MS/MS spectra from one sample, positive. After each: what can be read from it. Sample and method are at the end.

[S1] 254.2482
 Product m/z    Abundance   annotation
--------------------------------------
     69.0688          102
     83.0850          264     C6H11+
     95.0848          136     C7H11+
     97.1005          163     C7H13+
    121.1008           81     C9H13+
    125.0958           57    C8H13O+
    135.1163           81    C10H15+
    139.1115           49    C9H15O+
    219.2109          203    C16H27+
    254.2473          999 C16H32NO+ (precursor)
Composition C16H32NO+; not identified further. (p = 0.99). Elutes at 849 s.

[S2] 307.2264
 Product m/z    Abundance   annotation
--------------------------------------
     81.0691           50      C6H9+
    109.0650          520     C7H9O+
    165.1271          110   C11H17O+
    307.2274          999 C19H31O3+ (precursor)
Composition C19H31O3+; not identified further. (p = 0.99). Elutes at 869 s.

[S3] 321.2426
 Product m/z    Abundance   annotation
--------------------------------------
     81.0693           57      C6H9+
     95.0490           65     C6H7O+
    109.0648          423     C7H9O+
    121.0651           40     C8H9O+
    165.1276          283   C11H17O+
    321.2426          999 C20H33O3+ (precursor)
Composition C20H33O3+; not identified further. (p = 0.99). Elutes at 871 s.
Ranked candidates for C20H32O3 [M+H]+: methyl (E)-9-(3-methyl-5-pentylfuran-2-yl)non-8-enoate, CCCCCc1cc(C)c(C=CCCCCCCC(=O)OC)o1, p=0.48; 6-Oxocativic acid, CC1=CC(=O)C2C(C)(C)CCCC2(C)C1CCC(C)CC(=O)O, p=0.06; something else, p=0.46

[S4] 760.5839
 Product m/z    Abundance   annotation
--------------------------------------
     86.0961           31
    184.0730          999 C5H15NO4P+
    289.2163          113  C19H29O2+
    307.2260           31
    758.4919           41
    760.5811          200 C42H83NO8P+ (precursor)
phosphatidylcholine; PC 34:1; C42H82NO8P; [M+H]+. Only the total of carbons and double bonds is known. Elutes at 883 s.

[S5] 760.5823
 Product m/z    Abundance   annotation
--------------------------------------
     86.0962           47    C5H12N+
    184.0734          999 C5H15NO4P+
    289.2167          173  C19H29O2+
    307.2270           50  C19H31O3+
    758.4958           62
    760.5850          187 C42H83NO8P+ (precursor)
PC 34:1, C42H82NO8P, [M+H]+; phosphatidylcholine by its class-specific fragments. Elutes at 902 s.

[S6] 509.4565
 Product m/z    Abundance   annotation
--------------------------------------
     69.0691           65      C5H9+
     83.0852          180     C6H11+
     95.0852          171     C7H11+
     97.1012          171     C7H13+
    121.1009          150     C9H13+
    135.1166          178    C10H15+
    139.1122           86    C9H15O+
    149.1326          123    C11H17+
    163.1480           56    C12H19+
    171.1380           45  C10H19O2+
    185.1527           48
    219.2108          293    C16H27+
    237.2213          999   C16H29O+
    255.2318          504  C16H31O2+
    473.4333           94
    491.4442           71  C32H59O3+
Composition C32H61O4+; not identified further. (p = 0.99). Elutes at 933 s.

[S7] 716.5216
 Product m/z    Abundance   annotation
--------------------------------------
     69.0696           60      C5H9+
     81.0698          169      C6H9+
     95.0855          269     C7H11+
     97.1010          167     C7H13+
    109.1010          168     C8H13+
    111.1169           90     C8H15+
    121.1009          154     C9H13+
    123.1168           90     C9H15+
    125.1327           20
    135.1172          141    C10H15+
    149.1327           94    C11H17+
    151.1482           31
    163.1481           38
    219.2111           62    C16H27+
    237.2217          120   C16H29O+
    265.2528           80   C18H33O+
    280.2635           99  C18H34NO+
    311.2581           50  C19H35O3+
    575.5029          999  C37H67O4+
    716.5206          491 C39H75NO8P+ (precursor)
Lipid: PE 34:2 (C39H74NO8P, [M+H]+). Elutes at 933 s.

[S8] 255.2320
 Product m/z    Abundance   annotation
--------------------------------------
     69.0696          381      C5H9+
     71.0849          166     C5H11+
     74.0594           94
     81.0699          551      C6H9+
     83.0853          810     C6H11+
     88.0755          506
     93.0696          490      C7H9+
     95.0853          566     C7H11+
     97.1009          580     C7H13+
    107.0858          448     C8H11+
    111.0804          344    C7H11O+
    121.1011          416     C9H13+
    125.0957          341    C8H13O+
    135.1168          448    C10H15+
    139.1120          294    C9H15O+
    149.1325          427
    153.1277          309   C10H17O+
    163.1481          293
    181.1591          177   C12H21O+
    195.1744           81   C13H23O+
    219.2108          999    C16H27+
    237.2216          636   C16H29O+
Composition C16H31O2+; not identified further. (p = 1.00). Elutes at 934 s.

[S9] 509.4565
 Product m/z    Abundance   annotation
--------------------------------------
     69.0694           50      C5H9+
     83.0856          146     C6H11+
     95.0852          155     C7H11+
     97.1009          151     C7H13+
    107.0859           79     C8H11+
    111.1170           54     C8H15+
    121.1010          139     C9H13+
    123.1169           71     C9H15+
    135.1172          163    C10H15+
    139.1119           72    C9H15O+
    149.1325          104    C11H17+
    153.1272           62   C10H17O+
    163.1490           76    C12H19+
    167.1427           45   C11H19O+
    185.1550           41
    219.2109          283    C16H27+
    237.2216          999   C16H29O+
    255.2323          518  C16H31O2+
    473.4349           65  C32H57O2+
    491.4460           47  C32H59O3+
Composition C32H61O4+; not identified further. (p = 0.99). Elutes at 934 s.

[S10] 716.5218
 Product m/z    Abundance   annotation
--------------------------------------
     69.0692           52      C5H9+
     81.0697          145      C6H9+
     83.0851          153     C6H11+
     95.0854          227     C7H11+
     97.1012          148     C7H13+
    109.1012          142     C8H13+
    111.1171           77     C8H15+
    121.1011          156     C9H13+
    123.1167           77     C9H15+
    135.1170          153    C10H15+
    137.1332           44    C10H17+
    149.1326           79    C11H17+
    163.1480           38
    219.2115           49    C16H27+
    237.2218          120   C16H29O+
    265.2536           98   C18H33O+
    280.2643          109  C18H34NO+
    311.2586           54  C19H35O3+
    575.5031          999  C37H67O4+
    716.5211          461 C39H75NO8P+ (precursor)
Lipid: PE 34:2 (C39H74NO8P, [M+H]+). Only the total of carbons and double bonds is known. Elutes at 934 s.

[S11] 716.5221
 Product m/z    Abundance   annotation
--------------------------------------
     69.0696           46      C5H9+
     81.0693          151      C6H9+
     95.0851          275     C7H11+
     97.1012          168     C7H13+
    109.1008          124     C8H13+
    111.1173           87     C8H15+
    121.1011          150     C9H13+
    135.1168          144    C10H15+
    149.1322           80    C11H17+
    237.2211          105   C16H29O+
    280.2644          112  C18H34NO+
    311.2577           56  C19H35O3+
    575.5022          999  C37H67O4+
    716.5208          511 C39H75NO8P+ (precursor)
PE 34:2, C39H74NO8P, [M+H]+; phosphatidylethanolamine by its class-specific fragments. Elutes at 948 s.

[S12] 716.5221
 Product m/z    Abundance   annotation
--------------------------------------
     69.0694           60      C5H9+
     83.0850          161     C6H11+
     95.0854          249     C7H11+
     97.1007          180     C7H13+
    109.1008          148     C8H13+
    111.1171           82     C8H15+
    121.1008          154     C9H13+
    123.1168           87     C9H15+
    135.1168          165    C10H15+
    149.1326           91    C11H17+
    163.1481           47    C12H19+
    237.2212          115   C16H29O+
    265.2534           97   C18H33O+
    280.2632          120  C18H34NO+
    311.2570           67  C19H35O3+
    575.5013          999  C37H67O4+
    716.5195          519 C39H75NO8P+ (precursor)
[M+H]+ of PE 34:2, C39H74NO8P (rule-based lipid annotation). Only the total of carbons and double bonds is known. Elutes at 949 s.

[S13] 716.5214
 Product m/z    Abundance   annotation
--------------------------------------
     69.0699           49      C5H9+
     83.0851          166     C6H11+
     95.0853          270     C7H11+
     97.1010          168     C7H13+
    109.1007          131     C8H13+
    111.1171           86     C8H15+
    121.1009          180     C9H13+
    123.1164           83     C9H15+
    135.1167          144    C10H15+
    149.1324           81    C11H17+
    163.1478           38
    237.2211          112   C16H29O+
    280.2632          106  C18H34NO+
    311.2587           62  C19H35O3+
    575.5015          999  C37H67O4+
    716.5206          439 C39H75NO8P+ (precursor)
PE 34:2, C39H74NO8P, [M+H]+; phosphatidylethanolamine by its class-specific fragments. Only the total of carbons and double bonds is known. Elutes at 951 s.

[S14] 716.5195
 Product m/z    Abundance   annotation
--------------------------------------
     69.0695           57      C5H9+
     83.0854          212     C6H11+
     95.0855          299     C7H11+
     97.1013          190     C7H13+
    109.1007          176     C8H13+
    121.1013          210     C9H13+
    135.1170          164    C10H15+
    149.1322          102    C11H17+
    163.1484           55    C12H19+
    237.2212          116   C16H29O+
    265.2531          116   C18H33O+
    280.2641          122  C18H34NO+
    311.2578           57  C19H35O3+
    575.5022          999  C37H67O4+
    716.5198          525 C39H75NO8P+ (precursor)
Level 3: PE 34:2 | C39H74NO8P | [M+H]+. Sum composition; the individual chains are not resolved. Elutes at 963 s.

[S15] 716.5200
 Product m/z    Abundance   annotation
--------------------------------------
     69.0691           68      C5H9+
     81.0694          182      C6H9+
     95.0855          251     C7H11+
     97.1009          193     C7H13+
    109.1011          165     C8H13+
    121.1009          185     C9H13+
    135.1168          182    C10H15+
    149.1322           86    C11H17+
    163.1485           51    C12H19+
    237.2210          109   C16H29O+
    265.2526          103   C18H33O+
    280.2633          100  C18H34NO+
    311.2566           51
    575.5010          999
    716.5187          492 C39H75NO8P+ (precursor)
PE 34:2, C39H74NO8P, [M+H]+; phosphatidylethanolamine by its class-specific fragments. Elutes at 964 s.

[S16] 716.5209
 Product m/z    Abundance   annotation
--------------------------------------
     69.0697           65      C5H9+
     81.0697          180      C6H9+
     95.0855          258     C7H11+
    109.1015          173     C8H13+
    111.1171          102     C8H15+
    121.1012          146     C9H13+
    135.1171          162    C10H15+
    149.1326           74    C11H17+
    163.1478           41    C12H19+
    237.2216           99   C16H29O+
    265.2534           97   C18H33O+
    280.2638          115  C18H34NO+
    575.5027          999  C37H67O4+
    716.5214          490 C39H75NO8P+ (precursor)
Level 3: PE 34:2 | C39H74NO8P | [M+H]+. Only the total of carbons and double bonds is known. Elutes at 966 s.

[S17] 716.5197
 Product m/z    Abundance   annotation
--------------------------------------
     69.0697           71      C5H9+
     83.0855          159     C6H11+
     95.0856          206     C7H11+
     97.1011          148     C7H13+
    109.1014          138     C8H13+
    121.1014          136     C9H13+
    135.1169          152    C10H15+
    149.1326           75    C11H17+
    163.1489           37
    237.2222          114   C16H29O+
    265.2527           94   C18H33O+
    280.2643          112  C18H34NO+
    311.2600           60
    575.5028          999  C37H67O4+
    716.5209          503 C39H75NO8P+ (precursor)
Lipid: PE 34:2 (C39H74NO8P, [M+H]+). Elutes at 978 s.

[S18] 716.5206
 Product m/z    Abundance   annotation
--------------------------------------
     69.0695           54      C5H9+
     83.0855          148     C6H11+
     95.0854          241     C7H11+
     97.1012          169     C7H13+
    109.1013          140     C8H13+
    111.1172           78     C8H15+
    121.1013          148     C9H13+
    123.1166           73     C9H15+
    135.1168          155    C10H15+
    137.1324           62    C10H17+
    149.1323           83    C11H17+
    163.1486           35
    237.2220           83   C16H29O+
    265.2527           97   C18H33O+
    280.2630          110  C18H34NO+
    311.2583           66  C19H35O3+
    575.5023          999  C37H67O4+
    716.5209          474 C39H75NO8P+ (precursor)
[M+H]+ of PE 34:2, C39H74NO8P (rule-based lipid annotation). Elutes at 979 s.

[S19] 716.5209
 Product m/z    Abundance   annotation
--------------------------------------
     69.0693           46      C5H9+
     83.0855          151     C6H11+
     95.0856          241     C7H11+
     97.1012          151     C7H13+
    109.1012          157     C8H13+
    111.1171           85     C8H15+
    121.1011          140     C9H13+
    135.1169          147    C10H15+
    149.1327           78    C11H17+
    151.1482           26
    163.1490           36
    237.2215          100   C16H29O+
    265.2535          108   C18H33O+
    280.2638          107  C18H34NO+
    311.2578           55  C19H35O3+
    575.5027          999  C37H67O4+
    716.5211          484 C39H75NO8P+ (precursor)
PE 34:2, C39H74NO8P, [M+H]+; phosphatidylethanolamine by its class-specific fragments. Sum composition; the individual chains are not resolved. Elutes at 981 s.

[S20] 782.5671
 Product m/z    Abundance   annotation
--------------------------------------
     86.0963           65    C5H12N+
    184.0735          999 C5H15NO4P+
    782.5661          154 C44H81NO8P+ (precursor)
Likely formula C44H80NO8P ([M+H]+, ion C44H81NO8P+). (p = 0.93). Elutes at 984 s.

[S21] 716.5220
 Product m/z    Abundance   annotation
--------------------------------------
     69.0693           64      C5H9+
     81.0697          188      C6H9+
     83.0855          169     C6H11+
     95.0857          288     C7H11+
     97.1014          190     C7H13+
    109.1012          187     C8H13+
    111.1170           96     C8H15+
    121.1017          167     C9H13+
    135.1170          185    C10H15+
    149.1330           98    C11H17+
    163.1483           33
    237.2220          126   C16H29O+
    265.2539          113   C18H33O+
    280.2639          120  C18H34NO+
    311.2583           62  C19H35O3+
    575.5030          999  C37H67O4+
    716.5222          522 C39H75NO8P+ (precursor)
phosphatidylethanolamine; PE 34:2; C39H74NO8P; [M+H]+. Sum composition; the individual chains are not resolved. Elutes at 993 s.

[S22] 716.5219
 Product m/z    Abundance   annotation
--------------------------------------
     69.0697          111      C5H9+
     83.0855          281     C6H11+
     95.0857          391     C7H11+
     97.1014          244     C7H13+
    109.1016          259     C8H13+
    111.1173          117     C8H15+
    121.1016          208     C9H13+
    123.1170          126     C9H15+
    135.1175          223    C10H15+
    149.1330          132    C11H17+
    151.1490           37
    163.1488           52    C12H19+
    177.1634           24
    237.2218          169   C16H29O+
    265.2535          125   C18H33O+
    280.2642          145  C18H34NO+
    339.2897           83  C21H39O3+
    575.5031          999  C37H67O4+
    716.5220          528 C39H75NO8P+ (precursor)
[M+H]+ of PE 34:2, C39H74NO8P (rule-based lipid annotation). Sum composition; the individual chains are not resolved. Elutes at 994 s.

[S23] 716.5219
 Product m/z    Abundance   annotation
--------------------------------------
     69.0699           59      C5H9+
     81.0693          181      C6H9+
     95.0851          254     C7H11+
     97.1015          176     C7H13+
    109.1011          172     C8H13+
    111.1166          101     C8H15+
    121.1011          173     C9H13+
    123.1170           98     C9H15+
    135.1171          156    C10H15+
    137.1326           63    C10H17+
    149.1326           92    C11H17+
    163.1477           37
    237.2221          107   C16H29O+
    265.2534          100   C18H33O+
    289.2173           57  C19H29O2+
    311.2580           78  C19H35O3+
    573.4505           40  C36H61O5+
    575.5024          999  C37H67O4+
    716.5203          515 C39H75NO8P+ (precursor)
Lipid: PE 34:2 (C39H74NO8P, [M+H]+). Sum composition; the individual chains are not resolved. Elutes at 996 s.

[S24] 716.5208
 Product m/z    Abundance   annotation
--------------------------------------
     69.0693           57      C5H9+
     81.0693          149      C6H9+
     95.0853          237     C7H11+
     97.1009          146     C7H13+
    109.1010          142     C8H13+
    111.1167           77     C8H15+
    121.1011          147     C9H13+
    123.1163           75     C9H15+
    135.1166          144    C10H15+
    137.1325           52    C10H17+
    149.1318           87    C11H17+
    163.1478           34
    237.2210          109   C16H29O+
    265.2526          116   C18H33O+
    280.2634          112  C18H34NO+
    311.2579           57  C19H35O3+
    575.5013          999  C37H67O4+
    716.5190          429 C39H75NO8P+ (precursor)
[M+H]+ of PE 34:2, C39H74NO8P (rule-based lipid annotation). Elutes at 1009 s.

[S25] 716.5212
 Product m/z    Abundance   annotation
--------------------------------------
     69.0693           64      C5H9+
     81.0695          145      C6H9+
     83.0851          134     C6H11+
     95.0853          231     C7H11+
     97.1009          159     C7H13+
    109.1007          142     C8H13+
    111.1171           78     C8H15+
    121.1010          143     C9H13+
    123.1166           79     C9H15+
    135.1169          140    C10H15+
    137.1321           63    C10H17+
    149.1322           74    C11H17+
    151.1484           29
    163.1482           32
    219.2107           50    C16H27+
    237.2218          123   C16H29O+
    265.2514          102
    280.2631          102  C18H34NO+
    311.2582           63  C19H35O3+
    575.5015          999  C37H67O4+
    716.5200          454 C39H75NO8P+ (precursor)
phosphatidylethanolamine; PE 34:2; C39H74NO8P; [M+H]+. Sum composition; the individual chains are not resolved. Elutes at 1010 s.

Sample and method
Sample origin: Vibrio
Instrument: impact II
Preparation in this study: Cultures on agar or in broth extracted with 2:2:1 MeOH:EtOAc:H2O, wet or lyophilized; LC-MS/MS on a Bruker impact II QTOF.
This injection: extract: Lyophilized; medium: agar; strain: Cn-5-10
Dataset: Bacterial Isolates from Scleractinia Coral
